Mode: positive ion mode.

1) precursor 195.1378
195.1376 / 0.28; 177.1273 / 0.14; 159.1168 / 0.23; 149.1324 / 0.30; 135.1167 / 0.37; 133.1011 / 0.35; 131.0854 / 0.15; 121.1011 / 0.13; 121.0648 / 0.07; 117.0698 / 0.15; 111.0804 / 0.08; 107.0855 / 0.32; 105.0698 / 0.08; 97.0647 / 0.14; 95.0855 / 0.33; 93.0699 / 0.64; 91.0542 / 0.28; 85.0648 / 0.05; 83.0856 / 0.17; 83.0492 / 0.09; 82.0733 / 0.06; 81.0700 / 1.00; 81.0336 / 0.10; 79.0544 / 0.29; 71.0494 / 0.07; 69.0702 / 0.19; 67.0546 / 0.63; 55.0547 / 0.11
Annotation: Ion formula C12H19O2+; adduct and structure open. Confidence 1.00. Retention 228 s.
Fragment ions: 195.1376 C12H19O2+ (precursor); 177.1273 C12H17O+ (H2O lost); 159.1168 C12H15+ (2 H2O lost); 149.1324 C11H17+ (CH2O2 lost); 135.1167 C10H15+ (C2H4O2 lost); 133.1011 C10H13+ (C2H6O2 lost); 131.0854 C10H11+ (C2H8O2 lost); 121.1011 C9H13+ (C3H6O2 lost); 121.0648 C8H9O+ (C4H10O lost); 117.0698 C9H9+ (C3H10O2 lost); 111.0804 C7H11O+ (C5H8O lost); 107.0855 C8H11+ (C4H8O2 lost); 105.0698 C8H9+ (C4H10O2 lost); 97.0647 C6H9O+ (C6H10O lost); 95.0855 C7H11+; 93.0699 C7H9+; 91.0542 C7H7+; 85.0648 C5H9O+; 83.0856 C6H11+; 83.0492 C5H7O+; 81.0700 C6H9+; 81.0336 C5H5O+; 79.0544 C6H7+; 71.0494 C4H7O+; 69.0702 C5H9+; 67.0546 C5H7+; 55.0547 C4H7+

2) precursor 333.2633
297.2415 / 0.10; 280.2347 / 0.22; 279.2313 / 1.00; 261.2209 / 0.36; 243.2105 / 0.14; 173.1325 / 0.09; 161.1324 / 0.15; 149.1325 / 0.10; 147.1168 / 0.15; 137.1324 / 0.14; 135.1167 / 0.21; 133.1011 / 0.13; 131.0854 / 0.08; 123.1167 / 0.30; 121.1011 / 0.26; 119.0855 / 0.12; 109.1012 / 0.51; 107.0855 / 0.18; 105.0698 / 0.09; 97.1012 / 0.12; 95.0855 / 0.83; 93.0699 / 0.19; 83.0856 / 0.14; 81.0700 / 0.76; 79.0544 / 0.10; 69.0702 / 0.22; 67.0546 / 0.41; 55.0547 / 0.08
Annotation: Ion C18H37O5+, likely [M+H]+ of C18H36O5; structure open. Class: Fatty Acyls. Confidence 0.97. Retention 226 s.
Fragment ions: 297.2415 C18H33O3+ (2 H2O lost); 279.2313 C18H31O2+ (3 H2O lost); 261.2209 C18H29O+ (H8O4 lost); 243.2105 C18H27+ (H10O5 lost); 173.1325 C13H17+; 161.1324 C12H17+; 149.1325 C11H17+; 147.1168 C11H15+; 137.1324 C10H17+; 135.1167 C10H15+; 133.1011 C10H13+; 131.0854 C10H11+; 123.1167 C9H15+; 121.1011 C9H13+; 119.0855 C9H11+; 109.1012 C8H13+; 107.0855 C8H11+; 105.0698 C8H9+; 97.1012 C7H13+; 95.0855 C7H11+; 93.0699 C7H9+; 83.0856 C6H11+; 81.0700 C6H9+; 79.0544 C6H7+; 69.0702 C5H9+; 67.0546 C5H7+; 55.0547 C4H7+
Chance of each structure for C18H36O5 [M+H]+: CCCCCC(O)C(O)CC(O)CCCCCCCCC(=O)O (in silico) (0.05); 9,10,13-trihydroxystearic acid, CCCCCC(O)CCC(O)C(O)CCCCCCCC(=O)O (0.04); 9,12,13-trihydroxyoctadecanoic acid, CCCCCC(O)C(O)CCC(O)CCCCCCCC(=O)O (in silico) (0.03); something else (0.88)

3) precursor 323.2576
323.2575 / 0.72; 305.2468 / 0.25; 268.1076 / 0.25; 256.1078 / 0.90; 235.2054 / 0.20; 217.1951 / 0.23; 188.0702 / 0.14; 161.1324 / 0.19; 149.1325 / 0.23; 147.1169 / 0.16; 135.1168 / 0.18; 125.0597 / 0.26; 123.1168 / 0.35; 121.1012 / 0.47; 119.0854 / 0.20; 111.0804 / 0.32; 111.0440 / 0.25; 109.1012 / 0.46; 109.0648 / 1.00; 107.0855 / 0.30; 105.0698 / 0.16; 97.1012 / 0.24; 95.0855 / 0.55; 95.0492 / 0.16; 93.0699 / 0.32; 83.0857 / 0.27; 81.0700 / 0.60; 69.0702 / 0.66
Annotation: Ion formula C20H35O3+; adduct and structure open. Confidence 1.00. Retention 221 s.
Fragment ions: 323.2575 C20H35O3+ (precursor); 305.2468 C20H33O2+ (H2O lost); 235.2054 C16H27O+ (C4H8O2 lost); 217.1951 C16H25+; 161.1324 C12H17+; 149.1325 C11H17+; 147.1169 C11H15+; 135.1168 C10H15+; 125.0597 C7H9O2+; 123.1168 C9H15+; 121.1012 C9H13+; 119.0854 C9H11+; 111.0804 C7H11O+; 111.0440 C6H7O2+; 109.1012 C8H13+; 109.0648 C7H9O+; 107.0855 C8H11+; 105.0698 C8H9+; 97.1012 C7H13+; 95.0855 C7H11+; 95.0492 C6H7O+; 93.0699 C7H9+; 83.0857 C6H11+; 81.0700 C6H9+; 69.0702 C5H9+

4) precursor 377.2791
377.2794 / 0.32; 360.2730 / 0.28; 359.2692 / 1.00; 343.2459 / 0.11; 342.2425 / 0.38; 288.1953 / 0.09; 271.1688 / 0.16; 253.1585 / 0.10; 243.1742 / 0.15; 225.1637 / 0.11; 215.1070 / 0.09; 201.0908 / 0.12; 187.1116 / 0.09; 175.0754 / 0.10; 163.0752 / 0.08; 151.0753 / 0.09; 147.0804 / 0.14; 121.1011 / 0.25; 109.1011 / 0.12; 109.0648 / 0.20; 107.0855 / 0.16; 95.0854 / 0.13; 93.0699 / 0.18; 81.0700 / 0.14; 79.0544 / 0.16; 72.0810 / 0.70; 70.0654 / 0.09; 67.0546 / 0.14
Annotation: Ion C22H37N2O3+, likely [M+H]+ of C22H36N2O3; structure open. Confidence 0.95. Retention 220 s.
Fragment ions: 377.2794 C22H37N2O3+ (precursor); 359.2692 C22H35N2O2+ (H2O lost); 342.2425 C22H32NO2+ (H2O + NH3 lost); 288.1953 C18H26NO2+ (C4H11NO lost); 243.1742 C17H23O+; 201.0908 C13H13O2+; 187.1116 C13H15O+; 175.0754 C11H11O2+; 163.0752 C10H11O2+; 151.0753 C9H11O2+; 147.0804 C10H11O+; 121.1011 C9H13+; 109.1011 C8H13+; 109.0648 C7H9O+; 107.0855 C8H11+; 95.0854 C7H11+; 93.0699 C7H9+; 81.0700 C6H9+; 79.0544 C6H7+; 72.0810 C4H10N+; 70.0654 C4H8N+; 67.0546 C5H7+

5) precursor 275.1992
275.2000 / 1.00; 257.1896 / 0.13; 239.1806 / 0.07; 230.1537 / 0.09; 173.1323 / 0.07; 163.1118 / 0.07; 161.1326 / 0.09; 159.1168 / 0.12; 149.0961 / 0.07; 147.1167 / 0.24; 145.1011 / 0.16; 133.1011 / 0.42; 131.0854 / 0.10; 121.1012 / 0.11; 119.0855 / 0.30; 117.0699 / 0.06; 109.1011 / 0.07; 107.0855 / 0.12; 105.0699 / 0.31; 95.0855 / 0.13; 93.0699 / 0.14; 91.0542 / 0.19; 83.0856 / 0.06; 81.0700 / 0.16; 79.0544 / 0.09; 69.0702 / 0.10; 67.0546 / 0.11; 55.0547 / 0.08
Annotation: Ion formula C18H27O2+; adduct and structure open. Class: Fatty Acyls. Possibly formed in the source. Confidence 1.00. Retention 217 s.
Fragment ions: 275.2000 C18H27O2+ (precursor); 257.1896 C18H25O+ (H2O lost); 239.1806 C18H23+ (2 H2O lost); 173.1323 C13H17+; 163.1118 C11H15O+; 161.1326 C12H17+; 159.1168 C12H15+; 149.0961 C10H13O+; 147.1167 C11H15+; 145.1011 C11H13+; 133.1011 C10H13+; 131.0854 C10H11+; 121.1012 C9H13+; 119.0855 C9H11+; 117.0699 C9H9+; 109.1011 C8H13+; 107.0855 C8H11+; 105.0699 C8H9+; 95.0855 C7H11+; 93.0699 C7H9+; 91.0542 C7H7+; 83.0856 C6H11+; 81.0700 C6H9+; 79.0544 C6H7+; 69.0702 C5H9+; 67.0546 C5H7+; 55.0547 C4H7+

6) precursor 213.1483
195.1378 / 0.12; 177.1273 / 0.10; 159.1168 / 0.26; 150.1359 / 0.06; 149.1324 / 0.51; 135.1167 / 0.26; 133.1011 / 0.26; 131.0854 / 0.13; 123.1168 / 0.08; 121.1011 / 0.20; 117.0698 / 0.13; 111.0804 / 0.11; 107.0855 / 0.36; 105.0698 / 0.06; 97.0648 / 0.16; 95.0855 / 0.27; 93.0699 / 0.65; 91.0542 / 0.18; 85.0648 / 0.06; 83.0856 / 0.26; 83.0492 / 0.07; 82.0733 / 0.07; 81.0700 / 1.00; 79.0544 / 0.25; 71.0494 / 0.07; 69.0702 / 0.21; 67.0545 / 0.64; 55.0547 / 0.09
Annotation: Ion formula C12H21O3+; adduct and structure open. Confidence 1.00. Retention 228 s.
Fragment ions: 195.1378 C12H19O2+ (H2O lost); 177.1273 C12H17O+ (2 H2O lost); 159.1168 C12H15+ (3 H2O lost); 149.1324 C11H17+ (CH2O2 + H2O lost); 135.1167 C10H15+ (C2H6O3 lost); 133.1011 C10H13+ (C2H8O3 lost); 131.0854 C10H11+ (C2H10O3 lost); 123.1168 C9H15+ (C3H6O3 lost); 121.1011 C9H13+ (C3H8O3 lost); 117.0698 C9H9+ (C3H12O3 lost); 111.0804 C7H11O+; 107.0855 C8H11+; 105.0698 C8H9+; 97.0648 C6H9O+; 95.0855 C7H11+; 93.0699 C7H9+; 91.0542 C7H7+; 85.0648 C5H9O+; 83.0856 C6H11+; 83.0492 C5H7O+; 81.0700 C6H9+; 79.0544 C6H7+; 71.0494 C4H7O+; 69.0702 C5H9+; 67.0545 C5H7+; 55.0547 C4H7+

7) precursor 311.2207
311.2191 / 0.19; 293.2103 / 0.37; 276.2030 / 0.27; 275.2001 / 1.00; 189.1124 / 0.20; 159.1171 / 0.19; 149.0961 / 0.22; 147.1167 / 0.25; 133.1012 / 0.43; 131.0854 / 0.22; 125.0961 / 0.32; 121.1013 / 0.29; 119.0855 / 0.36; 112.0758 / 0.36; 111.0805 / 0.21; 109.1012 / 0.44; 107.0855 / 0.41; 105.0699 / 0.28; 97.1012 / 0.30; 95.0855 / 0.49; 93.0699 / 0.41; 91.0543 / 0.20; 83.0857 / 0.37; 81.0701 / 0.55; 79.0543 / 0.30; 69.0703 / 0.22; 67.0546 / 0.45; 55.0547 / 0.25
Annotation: Ion formula C18H31O4+; adduct and structure open. Class: Fatty Acyls. Confidence 1.00. Retention 218 s.
Fragment ions: 311.2191 C18H31O4+ (precursor); 293.2103 C18H29O3+ (H2O lost); 275.2001 C18H27O2+ (2 H2O lost); 189.1124 C9H17O4+; 159.1171 C12H15+; 149.0961 C10H13O+; 147.1167 C11H15+; 133.1012 C10H13+; 131.0854 C10H11+; 125.0961 C8H13O+; 121.1013 C9H13+; 119.0855 C9H11+; 111.0805 C7H11O+; 109.1012 C8H13+; 107.0855 C8H11+; 105.0699 C8H9+; 97.1012 C7H13+; 95.0855 C7H11+; 93.0699 C7H9+; 91.0543 C7H7+; 83.0857 C6H11+; 81.0701 C6H9+; 79.0543 C6H7+; 69.0703 C5H9+; 67.0546 C5H7+; 55.0547 C4H7+

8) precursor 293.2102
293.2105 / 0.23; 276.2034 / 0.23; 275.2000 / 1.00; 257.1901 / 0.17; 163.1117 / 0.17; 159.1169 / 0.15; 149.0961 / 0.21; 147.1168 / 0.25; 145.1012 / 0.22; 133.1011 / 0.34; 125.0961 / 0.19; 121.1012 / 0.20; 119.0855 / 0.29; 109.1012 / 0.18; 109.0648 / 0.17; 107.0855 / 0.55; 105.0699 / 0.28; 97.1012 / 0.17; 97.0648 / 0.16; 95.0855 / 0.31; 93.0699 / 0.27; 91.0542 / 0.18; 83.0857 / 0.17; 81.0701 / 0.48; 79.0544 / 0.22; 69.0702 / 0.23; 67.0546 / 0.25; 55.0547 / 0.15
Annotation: Ion formula C18H29O3+; adduct and structure open. Class: Fatty Acyls. Confidence 1.00. Retention 216 s.
Fragment ions: 293.2105 C18H29O3+ (precursor); 275.2000 C18H27O2+ (H2O lost); 257.1901 C18H25O+ (2 H2O lost); 163.1117 C11H15O+; 159.1169 C12H15+; 149.0961 C10H13O+; 147.1168 C11H15+; 145.1012 C11H13+; 133.1011 C10H13+; 125.0961 C8H13O+; 121.1012 C9H13+; 119.0855 C9H11+; 109.1012 C8H13+; 109.0648 C7H9O+; 107.0855 C8H11+; 105.0699 C8H9+; 97.1012 C7H13+; 97.0648 C6H9O+; 95.0855 C7H11+; 93.0699 C7H9+; 91.0542 C7H7+; 83.0857 C6H11+; 81.0701 C6H9+; 79.0544 C6H7+; 69.0702 C5H9+; 67.0546 C5H7+; 55.0547 C4H7+

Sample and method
Organism or sample type: Mus musculus
Mass spectrometer: Q Exactive
Preparation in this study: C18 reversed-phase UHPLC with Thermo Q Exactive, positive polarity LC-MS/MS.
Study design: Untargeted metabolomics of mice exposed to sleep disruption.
Sample metadata: treatment: sleep disruption (group not specified); strain: C57BL/6N; method: C18 reversed-phase UHPLC, positive mode, Q Exactive
Project: ONR MouseStudy
